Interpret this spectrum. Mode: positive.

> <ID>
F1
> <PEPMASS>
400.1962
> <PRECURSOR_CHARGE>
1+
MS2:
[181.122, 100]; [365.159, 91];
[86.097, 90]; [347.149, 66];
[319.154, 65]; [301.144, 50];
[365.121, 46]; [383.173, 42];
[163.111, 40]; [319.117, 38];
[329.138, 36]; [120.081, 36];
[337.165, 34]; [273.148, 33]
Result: Ion formula C19H30NO8+; adduct and structure open. Estimated probability 0.99. Elutes at 5.2 min.
Peak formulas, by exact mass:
  365.159 C19H25O7+ loss of H2O + NH3
  347.149 C19H23O6+ loss of 2 H2O + NH3
  337.165 C18H25O6+ loss of CH5NO2
  329.138 C19H21O5+ loss of H9NO3
  319.154 C18H23O5+ loss of CH7NO3
  319.117 C17H19O6+ loss of C2H11NO2
  301.144 C18H21O4+ loss of CH9NO4
  273.148 C17H21O3+ loss of C2H9NO5
  181.122 C11H17O2+
  163.111 C11H15O+

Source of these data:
Source given for the study: environmental samples
MS platform: Q Exactive
Method: positive mode
Material: seawater dissolved organic matter
Extract: PPL solid-phase extraction
Study: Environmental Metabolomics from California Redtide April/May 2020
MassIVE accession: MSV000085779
